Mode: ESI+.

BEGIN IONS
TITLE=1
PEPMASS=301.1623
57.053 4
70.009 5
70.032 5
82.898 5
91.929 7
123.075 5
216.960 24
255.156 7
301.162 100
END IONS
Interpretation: Unknown. RT = 30.7 min

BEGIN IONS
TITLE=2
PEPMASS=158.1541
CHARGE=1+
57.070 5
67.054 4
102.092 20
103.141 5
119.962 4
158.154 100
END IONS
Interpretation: Likely formula C9H19NO ([M+H]+, ion C9H20NO+). (p = 0.93). RT = 30.8 min.
Candidates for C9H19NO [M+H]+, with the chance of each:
0.10 N,N-dibutylformamide, CCCCN(C=O)CCCC
0.90 other
Peaks:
57.070 C4H9+
67.054 C5H7+ (loss of C4H13NO)
102.092 C5H12NO+ (loss of C4H8)
158.154 C9H20NO+ precursor

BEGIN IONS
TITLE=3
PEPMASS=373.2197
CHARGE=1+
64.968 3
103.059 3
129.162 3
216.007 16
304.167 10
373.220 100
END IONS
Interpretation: No confident match or formula. RT = 30.8 min

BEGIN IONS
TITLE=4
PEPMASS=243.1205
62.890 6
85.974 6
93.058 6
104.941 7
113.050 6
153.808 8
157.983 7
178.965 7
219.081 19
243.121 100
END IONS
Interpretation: Unknown. RT = 31.1 min

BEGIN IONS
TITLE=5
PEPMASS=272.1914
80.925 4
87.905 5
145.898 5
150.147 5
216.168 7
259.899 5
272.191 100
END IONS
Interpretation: Unknown. RT = 31.4 min

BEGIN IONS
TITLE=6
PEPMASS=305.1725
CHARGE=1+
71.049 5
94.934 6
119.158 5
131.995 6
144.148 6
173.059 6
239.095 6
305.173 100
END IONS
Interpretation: No confident match or formula. RT = 31.4 min

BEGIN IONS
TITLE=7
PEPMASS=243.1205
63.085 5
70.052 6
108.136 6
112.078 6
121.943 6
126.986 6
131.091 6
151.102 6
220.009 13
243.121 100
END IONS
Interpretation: Unknown. RT = 31.4 min

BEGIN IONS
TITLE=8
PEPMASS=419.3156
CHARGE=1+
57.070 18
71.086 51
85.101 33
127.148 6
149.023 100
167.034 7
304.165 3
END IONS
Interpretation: Formula only (level 4): ion C26H43O4+; adduct uncertain. RT = 31.6 min.
Peaks:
57.070 C4H9+
71.086 C5H11+
85.101 C6H13+
127.148 C9H19+
149.023 C8H5O3+
167.034 C8H7O4+

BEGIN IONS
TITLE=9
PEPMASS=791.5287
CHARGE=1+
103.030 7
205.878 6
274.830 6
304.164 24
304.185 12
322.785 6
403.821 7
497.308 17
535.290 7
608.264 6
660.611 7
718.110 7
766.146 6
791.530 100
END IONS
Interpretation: Not annotated. RT = 31.8 min

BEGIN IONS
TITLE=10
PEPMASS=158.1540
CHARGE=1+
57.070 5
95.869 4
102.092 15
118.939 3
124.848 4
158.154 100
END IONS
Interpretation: Likely formula C9H19NO ([M+H]+, ion C9H20NO+). (p = 0.93). RT = 32.2 min.
Candidates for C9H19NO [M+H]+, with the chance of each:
0.30 N,N-dibutylformamide, CCCCN(C=O)CCCC
0.03 N-tert-butyl-2,2-dimethylpropanamide, CC(C)(C)NC(=O)C(C)(C)C
0.67 other
Peaks:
57.070 C4H9+
102.092 C5H12NO+ (loss of C4H8)
158.154 C9H20NO+ precursor

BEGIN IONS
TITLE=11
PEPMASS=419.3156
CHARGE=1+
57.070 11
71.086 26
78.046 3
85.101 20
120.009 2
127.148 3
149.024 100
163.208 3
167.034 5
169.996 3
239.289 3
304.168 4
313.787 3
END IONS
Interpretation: The ion is best explained as C26H43O4+. RT = 32.3 min.
Peaks:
57.070 C4H9+
71.086 C5H11+
85.101 C6H13+
149.024 C8H5O3+
167.034 C8H7O4+

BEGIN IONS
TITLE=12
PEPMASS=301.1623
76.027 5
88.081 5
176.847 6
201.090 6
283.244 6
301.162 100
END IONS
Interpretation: Unknown. RT = 32.5 min

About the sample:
Listed for the study as a whole: Synechococcus, environmental samples
Acquired on: Q Exactive HF
Preparation in this study: Extracts analysed by reversed-phase LC-MS/MS on a Q Exactive HF in positive mode; triplicate injections.
Material: algae extract
Method: positive mode LC-MS/MS, Q Exactive HF
Data set: DOM Interlab-LCMS 2021 - Lab24
